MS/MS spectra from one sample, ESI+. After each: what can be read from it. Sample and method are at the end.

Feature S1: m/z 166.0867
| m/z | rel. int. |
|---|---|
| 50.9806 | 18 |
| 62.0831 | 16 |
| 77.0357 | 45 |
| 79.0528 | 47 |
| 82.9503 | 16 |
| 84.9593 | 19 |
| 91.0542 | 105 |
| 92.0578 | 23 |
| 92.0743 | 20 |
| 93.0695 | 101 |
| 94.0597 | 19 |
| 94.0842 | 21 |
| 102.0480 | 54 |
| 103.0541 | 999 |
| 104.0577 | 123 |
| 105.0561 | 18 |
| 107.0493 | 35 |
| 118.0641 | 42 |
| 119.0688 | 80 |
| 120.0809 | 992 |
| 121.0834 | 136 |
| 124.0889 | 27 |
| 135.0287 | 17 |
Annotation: Phenylalanine, C9H11NO2, [M+H]+, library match (level 2). SMILES NC(Cc1ccccc1)C(=O)O. RT 33 s.
Annotated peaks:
- 79.0528 C6H7+ (*c1ccccc1)
- 91.0542 C7H7+ benzyl/tropylium
- 93.0695 C7H9+ (*Cc1ccccc1)
- 103.0541 C8H7+
- 120.0809 C8H10N+ phenylalanine immonium

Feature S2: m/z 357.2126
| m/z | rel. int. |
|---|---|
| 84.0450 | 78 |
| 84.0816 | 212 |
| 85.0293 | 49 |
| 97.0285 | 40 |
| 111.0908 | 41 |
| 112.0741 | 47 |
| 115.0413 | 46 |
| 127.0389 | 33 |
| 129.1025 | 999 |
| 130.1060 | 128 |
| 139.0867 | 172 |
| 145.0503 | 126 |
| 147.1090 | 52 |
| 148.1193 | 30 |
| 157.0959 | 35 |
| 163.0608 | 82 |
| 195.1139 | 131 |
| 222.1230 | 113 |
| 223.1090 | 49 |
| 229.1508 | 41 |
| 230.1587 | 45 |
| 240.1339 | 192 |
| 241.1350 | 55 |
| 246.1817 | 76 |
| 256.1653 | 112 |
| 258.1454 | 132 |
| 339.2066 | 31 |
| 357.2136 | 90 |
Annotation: Ion formula C16H29N4O5+; adduct and structure open. RT 39 s.
Annotated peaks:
- 84.0450 C4H6NO+
- 84.0816 C5H10N+
- 85.0293 C4H5O2+
- 111.0908 C6H11N2+
- 129.1025 C6H13N2O+
- 139.0867 C7H11N2O+
- 195.1139 C10H15N2O2+
- 222.1230 C11H16N3O2+
- 223.1090 C11H15N2O3+
- 240.1339 C11H18N3O3+
- 246.1817 C11H24N3O3+
- 256.1653 C12H22N3O3+
- 258.1454 C11H20N3O4+
- 357.2136 C16H29N4O5+ precursor
Candidates, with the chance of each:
- Glu-Lys-Val, CC(C)C(NC(=O)C(CCCCN)NC(=O)C(N)CCC(=O)O)C(=O)O as [M+H-H2O]+ (0.17)
- CC(C)C(NC(=O)C(CCCCN)NC(=O)C1CCC(=O)N1)C(=O)O as [M+H]+ (in silico) (0.11)
- something else (0.72)

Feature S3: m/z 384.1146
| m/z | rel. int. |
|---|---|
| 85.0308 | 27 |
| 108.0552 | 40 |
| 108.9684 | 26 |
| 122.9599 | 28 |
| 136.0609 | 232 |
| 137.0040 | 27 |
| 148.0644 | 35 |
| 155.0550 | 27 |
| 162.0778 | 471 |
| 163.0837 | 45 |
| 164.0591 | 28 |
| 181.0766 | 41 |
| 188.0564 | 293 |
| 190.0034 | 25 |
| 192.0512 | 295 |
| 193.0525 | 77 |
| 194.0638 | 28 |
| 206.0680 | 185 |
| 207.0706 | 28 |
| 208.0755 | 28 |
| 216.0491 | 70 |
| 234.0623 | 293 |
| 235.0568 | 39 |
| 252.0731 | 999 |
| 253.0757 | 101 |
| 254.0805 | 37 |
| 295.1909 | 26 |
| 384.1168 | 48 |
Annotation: Tentative: S-N6-succinyladenosine (C14H17N5O8, [M+H]+), OC(=O)C(CC(=O)O)Nc1ncnc2c1ncn2C1OC(CO)C(O)C1O, or a close isomer. (Nucleosides, nucleotides, and analogues / Purine nucleosides). RT 39 s.
Annotated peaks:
- 252.0731 C9H10N5O4+
- 384.1168 C14H18N5O8+ precursor

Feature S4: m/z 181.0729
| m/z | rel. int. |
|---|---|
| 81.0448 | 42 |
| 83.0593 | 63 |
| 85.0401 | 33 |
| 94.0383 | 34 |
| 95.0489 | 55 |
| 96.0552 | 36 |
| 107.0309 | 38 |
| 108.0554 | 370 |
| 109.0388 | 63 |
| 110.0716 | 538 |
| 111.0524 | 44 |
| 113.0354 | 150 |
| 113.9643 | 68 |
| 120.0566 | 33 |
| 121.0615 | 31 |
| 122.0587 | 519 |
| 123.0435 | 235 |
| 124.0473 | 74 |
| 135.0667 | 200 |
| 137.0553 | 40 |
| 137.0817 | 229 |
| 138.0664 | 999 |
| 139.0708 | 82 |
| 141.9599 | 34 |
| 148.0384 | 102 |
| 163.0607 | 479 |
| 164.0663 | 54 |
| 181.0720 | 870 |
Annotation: Level 3: C7H8N4O2 | [M+H]+ | Theobromine or isomer | Cn1cnc2c1c(=O)[nH]c(=O)n2C. Class: Organoheterocyclic compounds / Imidazopyrimidines. RT 40 s.
Annotated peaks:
- 83.0593 C4H7N2+
- 96.0552 C4H6N3+
- 108.0554 C5H6N3+
- 110.0716 C5H8N3+
- 113.0354 C4H5N2O2+
- 135.0667 C6H7N4+
- 137.0817 C6H9N4+
- 138.0664 C6H8N3O+
- 163.0607 C7H7N4O+
- 181.0720 C7H9N4O2+ precursor

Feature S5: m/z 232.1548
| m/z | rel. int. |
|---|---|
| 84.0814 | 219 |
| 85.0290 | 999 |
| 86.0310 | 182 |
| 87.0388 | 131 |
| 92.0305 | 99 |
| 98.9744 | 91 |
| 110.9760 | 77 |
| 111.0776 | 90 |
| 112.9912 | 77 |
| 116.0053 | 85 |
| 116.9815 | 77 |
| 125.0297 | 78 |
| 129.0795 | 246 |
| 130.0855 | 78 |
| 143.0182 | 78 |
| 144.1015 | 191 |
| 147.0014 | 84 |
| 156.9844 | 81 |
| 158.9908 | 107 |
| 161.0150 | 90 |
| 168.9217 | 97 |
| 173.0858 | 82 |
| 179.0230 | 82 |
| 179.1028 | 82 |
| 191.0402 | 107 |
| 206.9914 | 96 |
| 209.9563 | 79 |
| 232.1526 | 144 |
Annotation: Ion formula C11H22NO4+; adduct and structure open. RT 41 s.
Annotated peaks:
- 84.0814 C5H10N+
- 85.0290 C4H5O2+
- 144.1015 C7H14NO2+
- 232.1526 C11H22NO4+ precursor

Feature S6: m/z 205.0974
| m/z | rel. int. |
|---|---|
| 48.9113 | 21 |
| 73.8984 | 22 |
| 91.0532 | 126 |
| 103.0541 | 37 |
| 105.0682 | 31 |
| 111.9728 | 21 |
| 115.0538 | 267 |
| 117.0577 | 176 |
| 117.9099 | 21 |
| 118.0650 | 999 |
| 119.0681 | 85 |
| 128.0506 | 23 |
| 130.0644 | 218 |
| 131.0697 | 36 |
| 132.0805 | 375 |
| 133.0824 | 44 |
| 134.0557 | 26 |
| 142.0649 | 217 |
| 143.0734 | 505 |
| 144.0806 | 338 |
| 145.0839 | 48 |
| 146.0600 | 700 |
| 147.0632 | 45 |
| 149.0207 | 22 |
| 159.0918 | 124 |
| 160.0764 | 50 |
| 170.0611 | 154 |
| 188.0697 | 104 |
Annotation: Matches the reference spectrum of Tryptophan. Formula C11H12N2O2, ion [M+H]+, structure NC(Cc1c[nH]c2ccccc12)C(=O)O. No standard was run, so an isomer is possible. RT 55 s.
Annotated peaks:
- 91.0532 C7H7+
- 115.0538 C9H7+
- 118.0650 C8H8N+ (*c1c[nH]c2ccccc12)
- 130.0644 C9H8N+ indolylmethyl (quinolinium)
- 132.0805 C9H10N+ (*Cc1c[nH]c2ccccc12)
- 142.0649 C10H8N+
- 144.0806 C10H10N+
- 146.0600 C9H8NO+
- 159.0918 C10H11N2+ tryptophan immonium
- 170.0611 C11H8NO+
- 188.0697 C11H10NO2+

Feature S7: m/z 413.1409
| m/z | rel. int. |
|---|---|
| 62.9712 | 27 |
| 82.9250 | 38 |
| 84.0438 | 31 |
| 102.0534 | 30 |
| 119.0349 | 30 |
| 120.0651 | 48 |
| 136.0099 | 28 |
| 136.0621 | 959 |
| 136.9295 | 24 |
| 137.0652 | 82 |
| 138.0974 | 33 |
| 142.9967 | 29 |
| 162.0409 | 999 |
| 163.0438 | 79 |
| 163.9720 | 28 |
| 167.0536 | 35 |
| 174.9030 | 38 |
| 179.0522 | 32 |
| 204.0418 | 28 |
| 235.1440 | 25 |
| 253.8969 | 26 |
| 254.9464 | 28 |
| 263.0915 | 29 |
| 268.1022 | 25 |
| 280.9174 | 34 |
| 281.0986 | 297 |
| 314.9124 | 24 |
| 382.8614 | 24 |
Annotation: Tentative: N6-Threonylcarbamoyladenosine (C15H20N6O8, [M+H]+), C(NC(=O)Nc1ncnc2c1ncn2C1OC(CO)C(O)C1O)(C(=O)O)C(C)O, or a close isomer. RT 132 s.
Annotated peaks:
- 120.0651 C4H10NO3+

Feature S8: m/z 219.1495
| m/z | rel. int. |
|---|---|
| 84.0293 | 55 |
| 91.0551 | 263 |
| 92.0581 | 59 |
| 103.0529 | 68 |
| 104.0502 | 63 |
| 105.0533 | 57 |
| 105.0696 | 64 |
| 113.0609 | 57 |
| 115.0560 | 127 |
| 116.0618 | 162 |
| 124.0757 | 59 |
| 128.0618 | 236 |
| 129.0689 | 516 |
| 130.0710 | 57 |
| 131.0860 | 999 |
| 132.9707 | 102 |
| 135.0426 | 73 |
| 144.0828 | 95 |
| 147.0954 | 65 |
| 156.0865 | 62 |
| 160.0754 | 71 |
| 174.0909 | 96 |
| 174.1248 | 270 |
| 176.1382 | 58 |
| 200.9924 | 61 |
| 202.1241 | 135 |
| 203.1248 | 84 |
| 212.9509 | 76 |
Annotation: Formula only (level 4): C13H18N2O, [M+H]+. RT 140 s.
Annotated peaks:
- 91.0551 C7H7+
- 103.0529 C8H7+
- 104.0502 C7H6N+
- 105.0696 C8H9+
- 115.0560 C9H7+
- 124.0757 C7H10NO+
- 129.0689 C10H9+
- 131.0860 C10H11+
- 160.0754 C10H10NO+
- 174.0909 C11H12NO+
- 202.1241 C13H16NO+

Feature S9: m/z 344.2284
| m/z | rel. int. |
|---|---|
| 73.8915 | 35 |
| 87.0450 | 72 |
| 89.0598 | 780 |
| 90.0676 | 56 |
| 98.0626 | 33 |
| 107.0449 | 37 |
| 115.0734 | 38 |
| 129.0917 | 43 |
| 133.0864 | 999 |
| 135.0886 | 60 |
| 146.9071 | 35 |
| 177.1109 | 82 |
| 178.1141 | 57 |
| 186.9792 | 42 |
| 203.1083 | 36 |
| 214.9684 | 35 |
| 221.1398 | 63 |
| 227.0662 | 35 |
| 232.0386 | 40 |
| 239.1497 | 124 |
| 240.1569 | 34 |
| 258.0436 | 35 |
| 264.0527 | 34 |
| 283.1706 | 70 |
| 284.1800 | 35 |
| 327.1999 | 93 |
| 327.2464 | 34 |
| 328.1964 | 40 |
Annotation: heptaethylene glycol, OCCOCCOCCOCCOCCOCCOCCO; C14H30O8, [M+NH4]+. No standard was run. Likely class: Organooxygen compounds. RT 156 s.
Annotated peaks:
- 87.0450 C4H7O2+
- 89.0598 C4H9O2+ (*CCOCCO)
- 129.0917 C7H13O2+
- 133.0864 C6H13O3+ (*CCOCCOCCO)
- 177.1109 C8H17O4+ (*CCOCCOCCOCCO)
- 239.1497 C10H23O6+ (*OCCOCCOCCOCCOCCO)
- 327.1999 C14H31O8+
- 328.1964 C13H30NO8+
Candidates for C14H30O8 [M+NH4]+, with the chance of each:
- heptaethylene glycol, OCCOCCOCCOCCOCCOCCOCCO (0.91)
- something else (0.09)

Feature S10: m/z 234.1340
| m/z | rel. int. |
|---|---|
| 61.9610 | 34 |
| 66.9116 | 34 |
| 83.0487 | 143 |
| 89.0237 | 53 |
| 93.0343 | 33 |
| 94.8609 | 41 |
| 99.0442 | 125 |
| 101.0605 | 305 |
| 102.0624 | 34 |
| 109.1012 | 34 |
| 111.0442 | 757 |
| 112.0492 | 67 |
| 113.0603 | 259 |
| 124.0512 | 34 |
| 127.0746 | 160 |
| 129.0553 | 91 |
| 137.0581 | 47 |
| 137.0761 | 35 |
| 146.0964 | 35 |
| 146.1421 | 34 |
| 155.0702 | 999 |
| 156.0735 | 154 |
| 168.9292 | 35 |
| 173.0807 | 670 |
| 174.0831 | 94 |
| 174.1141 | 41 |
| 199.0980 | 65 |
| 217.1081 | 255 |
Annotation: Ion formula C10H20NO5+; adduct and structure open. RT 182 s.
Annotated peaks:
- 83.0487 C5H7O+
- 89.0237 C3H5O3+
- 99.0442 C5H7O2+
- 101.0605 C5H9O2+
- 111.0442 C6H7O2+
- 113.0603 C6H9O2+
- 127.0746 C7H11O2+
- 129.0553 C6H9O3+
- 155.0702 C8H11O3+
- 173.0807 C8H13O4+
- 174.1141 C8H16NO3+
- 199.0980 C10H15O4+
- 217.1081 C10H17O5+

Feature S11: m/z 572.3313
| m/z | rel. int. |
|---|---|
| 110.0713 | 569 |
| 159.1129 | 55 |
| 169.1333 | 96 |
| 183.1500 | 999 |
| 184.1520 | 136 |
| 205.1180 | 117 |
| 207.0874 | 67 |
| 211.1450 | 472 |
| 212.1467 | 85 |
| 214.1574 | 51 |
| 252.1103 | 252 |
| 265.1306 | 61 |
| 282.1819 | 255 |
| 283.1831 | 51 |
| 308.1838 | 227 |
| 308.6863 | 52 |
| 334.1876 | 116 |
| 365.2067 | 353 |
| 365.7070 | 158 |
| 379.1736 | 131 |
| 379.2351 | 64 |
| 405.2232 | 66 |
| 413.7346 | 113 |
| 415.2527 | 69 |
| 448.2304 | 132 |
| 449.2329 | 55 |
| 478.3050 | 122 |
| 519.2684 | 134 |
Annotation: Not annotated. RT 205 s.

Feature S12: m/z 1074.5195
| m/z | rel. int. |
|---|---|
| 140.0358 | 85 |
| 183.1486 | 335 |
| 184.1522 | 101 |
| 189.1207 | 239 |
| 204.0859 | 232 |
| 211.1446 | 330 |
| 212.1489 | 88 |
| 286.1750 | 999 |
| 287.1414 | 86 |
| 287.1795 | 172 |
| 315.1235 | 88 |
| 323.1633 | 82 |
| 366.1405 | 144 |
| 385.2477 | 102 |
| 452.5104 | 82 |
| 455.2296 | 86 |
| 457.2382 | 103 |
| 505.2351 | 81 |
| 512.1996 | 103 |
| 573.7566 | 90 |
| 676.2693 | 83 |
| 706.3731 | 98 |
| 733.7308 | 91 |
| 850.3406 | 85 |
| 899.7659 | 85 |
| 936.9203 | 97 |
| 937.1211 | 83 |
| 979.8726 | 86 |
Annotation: Unassigned. RT 226 s.

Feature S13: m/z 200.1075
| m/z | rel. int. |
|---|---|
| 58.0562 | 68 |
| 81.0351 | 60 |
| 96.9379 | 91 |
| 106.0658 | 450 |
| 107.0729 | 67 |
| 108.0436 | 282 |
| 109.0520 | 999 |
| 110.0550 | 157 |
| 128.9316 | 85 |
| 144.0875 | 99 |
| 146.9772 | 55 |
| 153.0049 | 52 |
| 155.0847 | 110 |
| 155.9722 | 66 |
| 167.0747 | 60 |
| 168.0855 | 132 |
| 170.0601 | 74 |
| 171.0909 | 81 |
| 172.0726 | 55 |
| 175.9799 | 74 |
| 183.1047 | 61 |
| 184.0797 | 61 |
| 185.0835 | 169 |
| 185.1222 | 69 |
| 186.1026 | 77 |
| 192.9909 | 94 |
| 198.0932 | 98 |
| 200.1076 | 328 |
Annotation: C13H14NO+; most likely C13H13NO as [M+H]+. No structure assigned. RT 306 s.
Annotated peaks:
- 81.0351 C5H5O+
- 106.0658 C7H8N+
- 108.0436 C6H6NO+
- 155.0847 C12H11+
- 170.0601 C11H8NO+
- 200.1076 C13H14NO+ precursor

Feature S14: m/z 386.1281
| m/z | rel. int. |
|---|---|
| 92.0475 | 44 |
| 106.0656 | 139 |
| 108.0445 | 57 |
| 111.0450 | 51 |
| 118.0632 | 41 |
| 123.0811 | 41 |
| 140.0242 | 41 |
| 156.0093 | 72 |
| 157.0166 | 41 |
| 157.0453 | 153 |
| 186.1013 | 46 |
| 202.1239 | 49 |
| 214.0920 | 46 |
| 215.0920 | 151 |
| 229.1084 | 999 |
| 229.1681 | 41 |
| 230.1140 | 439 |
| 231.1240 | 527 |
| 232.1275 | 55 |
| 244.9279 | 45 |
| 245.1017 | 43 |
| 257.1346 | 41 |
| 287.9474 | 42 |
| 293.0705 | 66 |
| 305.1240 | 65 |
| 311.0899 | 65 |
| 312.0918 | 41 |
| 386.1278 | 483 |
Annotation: C18H20N5O3S+; most likely C18H19N5O3S as [M+H]+. No structure assigned. RT 322 s.
Annotated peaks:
- 106.0656 C7H8N+
- 108.0445 C6H6NO+
- 111.0450 C6H7O2+
- 123.0811 C8H11O+
- 186.1013 C11H12N3+
- 202.1239 C13H16NO+
- 215.0920 C11H11N4O+
- 229.1084 C12H13N4O+
- 231.1240 C12H15N4O+
- 312.0918 C15H14N5OS+
- 386.1278 C18H20N5O3S+ precursor
Candidates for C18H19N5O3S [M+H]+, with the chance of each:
- COc1cc(NS(=O)(=O)c2ccc(N)cc2)nc(N(C)c2ccccc2)n1 (in silico) (0.10)
- something else (0.90)

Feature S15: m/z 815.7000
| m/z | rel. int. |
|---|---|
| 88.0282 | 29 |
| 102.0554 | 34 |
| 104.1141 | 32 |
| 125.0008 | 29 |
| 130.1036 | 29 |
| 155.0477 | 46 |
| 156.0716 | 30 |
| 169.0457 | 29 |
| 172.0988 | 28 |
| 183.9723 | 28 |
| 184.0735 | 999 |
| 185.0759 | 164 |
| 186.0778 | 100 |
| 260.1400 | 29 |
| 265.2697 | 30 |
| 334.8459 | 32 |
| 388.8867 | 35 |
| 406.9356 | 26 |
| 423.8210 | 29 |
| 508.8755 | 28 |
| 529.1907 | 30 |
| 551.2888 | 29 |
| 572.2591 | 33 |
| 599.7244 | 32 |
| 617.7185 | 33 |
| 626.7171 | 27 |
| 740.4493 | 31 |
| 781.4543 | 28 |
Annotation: sphingomyelin; SM 42:1;O2; C47H95N2O6P; [M+H]+. Sum composition; the individual chains are not resolved. RT 403 s.
Annotated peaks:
- 155.0477 C4H12O4P+
- 184.0735 C5H15NO4P+

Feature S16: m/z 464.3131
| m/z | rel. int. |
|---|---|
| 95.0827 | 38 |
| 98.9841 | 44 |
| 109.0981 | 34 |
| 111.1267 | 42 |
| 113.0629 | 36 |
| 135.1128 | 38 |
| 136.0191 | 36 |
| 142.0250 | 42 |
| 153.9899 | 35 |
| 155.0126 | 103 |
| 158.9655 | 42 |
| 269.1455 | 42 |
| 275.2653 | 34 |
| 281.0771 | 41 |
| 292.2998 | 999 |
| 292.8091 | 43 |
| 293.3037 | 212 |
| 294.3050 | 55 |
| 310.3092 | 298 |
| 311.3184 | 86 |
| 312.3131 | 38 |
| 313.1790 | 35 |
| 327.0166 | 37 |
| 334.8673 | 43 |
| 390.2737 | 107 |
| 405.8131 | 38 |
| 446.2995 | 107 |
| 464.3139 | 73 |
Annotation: C23H47NO6P+; most likely C23H46NO6P as [M+H]+. No structure assigned. Likely class: Glycerophospholipids. RT 409 s.
Annotated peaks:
- 98.9841 H4O4P+
- 142.0250 C2H9NO4P+
- 292.2998 C20H38N+
- 310.3092 C20H40NO+
- 390.2737 C20H41NO4P+
- 446.2995 C23H45NO5P+
- 464.3139 C23H47NO6P+ precursor
Candidates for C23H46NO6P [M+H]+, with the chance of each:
- CCCCCC=CCC=CCCCCCCCCNCCOP(=O)(O)OCC(O)CO (in silico) (0.14)
- something else (0.86)

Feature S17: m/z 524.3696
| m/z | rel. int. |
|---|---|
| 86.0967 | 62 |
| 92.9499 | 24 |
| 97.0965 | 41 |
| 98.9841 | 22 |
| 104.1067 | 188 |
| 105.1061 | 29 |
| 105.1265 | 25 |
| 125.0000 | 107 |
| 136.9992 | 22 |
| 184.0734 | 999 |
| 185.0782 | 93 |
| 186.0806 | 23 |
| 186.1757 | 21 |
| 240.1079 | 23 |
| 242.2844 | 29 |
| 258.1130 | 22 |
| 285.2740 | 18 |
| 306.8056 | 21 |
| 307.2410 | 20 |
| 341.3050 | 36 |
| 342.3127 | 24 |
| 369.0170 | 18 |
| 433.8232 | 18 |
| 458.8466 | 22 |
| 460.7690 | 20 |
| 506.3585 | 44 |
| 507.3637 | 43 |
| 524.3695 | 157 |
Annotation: Fragments are those of a lysophosphatidylcholine. Mass fits LPC 18:0, C26H54NO7P, as [M+H]+. RT 430 s.
Annotated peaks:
- 86.0967 C5H12N+
- 104.1067 C5H14NO+
- 125.0000 C2H6O4P+
- 184.0734 C5H15NO4P+
- 506.3585 C26H53NO6P+
- 524.3695 C26H55NO7P+ precursor

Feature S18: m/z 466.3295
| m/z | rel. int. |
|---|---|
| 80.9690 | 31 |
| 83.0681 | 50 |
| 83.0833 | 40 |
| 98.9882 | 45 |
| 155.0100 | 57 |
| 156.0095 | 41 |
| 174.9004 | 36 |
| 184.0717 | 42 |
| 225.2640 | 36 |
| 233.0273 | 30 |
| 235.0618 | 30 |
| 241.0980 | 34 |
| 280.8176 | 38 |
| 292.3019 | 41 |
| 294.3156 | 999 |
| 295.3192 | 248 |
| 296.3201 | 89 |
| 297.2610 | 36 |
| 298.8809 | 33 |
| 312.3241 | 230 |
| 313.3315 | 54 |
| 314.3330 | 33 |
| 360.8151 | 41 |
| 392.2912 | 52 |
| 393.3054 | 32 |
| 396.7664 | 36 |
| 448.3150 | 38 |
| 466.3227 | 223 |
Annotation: C23H49NO6P+; most likely C23H48NO6P as [M+H]+. No structure assigned. Likely class: Glycerophospholipids. RT 436 s.
Annotated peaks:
- 155.0100 C3H8O5P+
- 292.3019 C20H38N+
- 294.3156 C20H40N+
- 312.3241 C20H42NO+
- 392.2912 C20H43NO4P+
Candidates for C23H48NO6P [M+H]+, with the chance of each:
- CCCCCCCCC=CCCCCCCCCNCCOP(=O)(O)OCC(O)CO (in silico) (0.09)
- something else (0.91)

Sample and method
Source: Homo sapiens
Instrument: maXis
This injection: material: breast milk; method: RPLC positive mode, maXis impact HD
Project: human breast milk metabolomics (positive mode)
Keywords: breast milk, prenatal, drugs
